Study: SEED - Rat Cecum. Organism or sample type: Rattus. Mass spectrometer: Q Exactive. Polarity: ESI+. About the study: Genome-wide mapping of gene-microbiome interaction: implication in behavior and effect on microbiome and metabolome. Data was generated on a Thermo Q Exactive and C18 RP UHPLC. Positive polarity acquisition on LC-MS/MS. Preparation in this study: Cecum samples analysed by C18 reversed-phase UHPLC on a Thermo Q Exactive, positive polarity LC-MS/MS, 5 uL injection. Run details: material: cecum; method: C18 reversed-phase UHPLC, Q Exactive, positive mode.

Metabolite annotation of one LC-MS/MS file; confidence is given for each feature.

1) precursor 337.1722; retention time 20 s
	60.0560[21]
	70.0654[85] <C4H8N+>
	72.0811[9] <C4H10N+>
	84.0808[27] <C5H10N+>
	110.0715[8] <C5H8N3+>
	112.0869[26] <C5H10N3+>
	114.0914[9] <C6H12NO+>
	114.1026[20] <C5H12N3+>
	116.0706[16] <C5H10NO2+>
	125.0473[6]
	128.0709[7] <C6H10NO2+>
	130.0857[5] <C6H12NO2+>
	130.0972[6] <C5H12N3O+>
	136.0755[4] <C8H10NO+>
	150.0905[4] <C9H12NO+>
	158.0920[6] <C6H12N3O2+>
	173.1395[16] <C7H17N4O+>
	175.1190[23] <C6H15N4O2+>
	176.0818[6] <C9H10N3O+>
	193.0013[9]
	198.1113[6]
	222.1116[4]
	242.1022[7] <C11H16NO5+ loss of CH9N3O2>
	256.0734[4]
	257.1600[7] <C11H21N4O3+ loss of CH4O4>
	276.1327[9]
	277.1384[6] <C11H21N2O6+ loss of CH4N2O>
	337.1727[100] <C12H25N4O7+ (precursor)>
Which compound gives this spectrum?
Likely formula C12H24N4O7 ([M+H]+, ion C12H25N4O7+).
Ranked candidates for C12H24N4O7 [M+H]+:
- N2-Fructopyranosylarginine, N=C(N)NCCCC(NCC1(O)OCC(O)C(O)C1O)C(=O)O, p=22%
- NC(N)=NCCCC(NCC(=O)C(O)C(O)C(O)CO)C(=O)O, p=9%
- NC(N)=NCCCC(NC1C(O)OC(CO)C(O)C1O)C(=O)O, p=5%
- none of these, p=64%

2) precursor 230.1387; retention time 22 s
	70.0654[31] <C4H8N+>
	72.0811[12] <C4H10N+>
	81.0336[13] <C5H5O+>
	84.0444[7] <C4H6NO+>
	84.0809[13] <C5H10N+>
	85.0284[4] <C4H5O2+>
	86.0603[13] <C4H8NO+>
	86.0965[20] <C5H12N+>
	87.0441[4] <C4H7O2+>
	98.0600[7] <C5H8NO+>
	98.0962[25] <C6H12N+>
	100.0756[74] <C5H10NO+>
	114.0659[21]
	114.0911[8] <C6H12NO+>
	115.0863[8]
	116.0704[12] <C5H10NO2+>
	132.0764[8]
	140.0704[7] <C7H10NO2+ loss of C4H10O2>
	142.0862[27] <C7H12NO2+ loss of C4H8O2>
	143.0895[4]
	170.0814[4] <C8H12NO3+ loss of C3H8O>
	182.0803[4] <C9H12NO3+ loss of C2H8O>
	184.1083[11]
	184.1326[4] <C10H18NO2+ loss of CH2O2>
	211.1078[4]
	212.0920[11]
	212.1283[7] <C11H18NO3+ loss of H2O>
	230.1383[100] <C11H20NO4+ (precursor)>
What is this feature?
Composition C11H20NO4+; not identified further.

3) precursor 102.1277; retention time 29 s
	53.0391[5]
	56.0499[1]
	56.9652[1]
	58.0655[5] <C3H8N+ loss of C3H8>
	72.0810[3] <C4H10N+ loss of C2H6>
	74.0966[16] <C4H12N+ loss of C2H4>
	77.0387[1]
	78.9973[1]
	81.0336[1]
	84.0444[2]
	84.9597[3]
	95.0490[7]
	97.0075[6]
	102.1276[100] <C6H16N+ (precursor)>
Which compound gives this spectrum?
Likely formula C6H15N ([M+H]+, ion C6H16N+). Class: Organonitrogen compounds.
Ranked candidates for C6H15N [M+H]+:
- Triethylamine, CCN(CC)CC, p=32%
- hexylamine, CCCCCCN, p=11%
- 1,3-Dimethylbutylamine, CC(C)CC(C)N, p=6%
- none of these, p=51%

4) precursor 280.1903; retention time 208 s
	53.0391[3] <C4H5+>
	105.8511[3]
	151.8777[3]
	173.1625[3]
	225.8840[3]
	234.1847[4] <C15H24NO+ loss of CH2O2>
	260.0489[3]
	262.1796[49] <C16H24NO2+ loss of H2O>
	280.1901[100] <C16H26NO3+ (precursor)>
Best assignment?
Composition C16H26NO3+; not identified further.

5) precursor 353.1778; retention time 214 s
	56.9385[5]
	79.0541[7] <C6H7+>
	81.0701[44] <C6H9+>
	105.0699[15] <C8H9+>
	107.0855[32] <C8H11+>
	119.0853[8] <C9H11+>
	121.1012[10] <C9H13+>
	133.1010[9] <C10H13+>
	135.1166[11] <C10H15+>
	145.1013[15] <C11H13+>
	147.1171[33] <C11H15+>
	159.1168[9] <C12H15+>
	161.1329[29] <C12H17+>
	173.1322[9] <C13H17+>
	175.1478[12] <C13H19+>
	199.1486[10] <C15H19+>
	255.2101[100] <C19H27+ loss of H2O4S>
	256.2133[7]
	353.1787[36] <C19H29O4S+ (precursor)>
Which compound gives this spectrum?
Composition C19H29O4S+; not identified further. Class: Steroids and steroid derivatives.
Ranked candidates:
- 4-androsten-3beta,17beta-diol 17-sulfate, CC12CCC(O)C=C1CCC1C2CCC2(C)C(OS(=O)(=O)O)CCC12 as [M+H-H2O]+, p=18%
- CC12C=CCC1C1CC=C3CC(OS(=O)(=O)O)CCC3(C)C1CC2 as [M+H]+, p=13%
- epiandrosterone sulfate, CC12CCC3C(CCC4CC(OS(=O)(=O)O)CCC43C)C1CCC2=O as [M+H-H2O]+, p=9%
- CC12CCC3C(CC=C4CC(S(=O)(=O)O)CCC43C)C1CCC2=O as [M+H]+, p=4%
- none of these, p=56%

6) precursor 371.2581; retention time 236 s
	81.0702[5] <C6H9+>
	95.0857[24] <C7H11+>
	105.0700[6] <C8H9+>
	107.0859[5] <C8H11+>
	109.1012[12] <C8H13+>
	119.0858[4] <C9H11+>
	121.1014[12] <C9H13+>
	131.0859[4] <C10H11+>
	133.1016[4] <C10H13+>
	143.0848[5] <C11H11+>
	145.1014[7] <C11H13+>
	147.1175[12] <C11H15+>
	157.1015[14] <C12H13+>
	159.1169[18] <C12H15+>
	171.1177[6] <C13H15+>
	175.1116[6]
	183.1164[5] <C14H15+>
	197.1328[7] <C15H17+>
	199.1485[6] <C15H19+>
	211.1483[17] <C16H19+>
	229.1601[5]
	245.1529[4] <C16H21O2+>
	317.2264[6] <C24H29+ loss of 3 H2O>
	335.2384[22]
	353.2474[100] <C24H33O2+ loss of H2O>
	353.2888[4]
	354.2518[16]
	371.2591[95] <C24H35O3+ (precursor)>
Identity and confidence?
Level 3: related to the [M+H-H2O]+ ion of Hyodeoxycholic acid, CC(CCC(=O)O)C1CCC2C3CC(O)C4CC(O)CCC4(C)C3CCC12C, with -H4 (-4.0313 Da). That gives C24H35O3+. Treat the relationship as a lead only.

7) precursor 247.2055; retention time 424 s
	79.9941[4]
	81.0699[7] <C6H9+>
	95.0856[7] <C7H11+>
	107.0854[17] <C8H11+>
	124.0869[6]
	173.1319[7] <C13H17+ loss of C4H10O>
	189.1641[8] <C14H21+ loss of C3H6O>
	221.1177[5]
	229.1952[100] <C17H25+ loss of H2O>
	247.2060[43] <C17H27O+ (precursor)>
Best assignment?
Composition C17H27O+; not identified further.

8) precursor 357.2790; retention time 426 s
	59.9874[6]
	81.0701[15] <C6H9+>
	90.9767[15]
	95.0856[13] <C7H11+>
	121.1012[9] <C9H13+>
	133.1012[13] <C10H13+>
	135.1172[28] <C10H15+>
	147.1170[15] <C11H15+>
	149.1328[9] <C11H17+>
	161.1322[15] <C12H17+>
	175.1490[11] <C13H19+>
	222.2690[9]
	236.9532[7]
	243.1803[7]
	247.1690[8] <C16H23O2+>
	308.3305[7]
	317.7362[7]
	357.2787[100] <C24H37O2+ (precursor)>
Which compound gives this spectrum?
Composition C24H37O2+; not identified further.
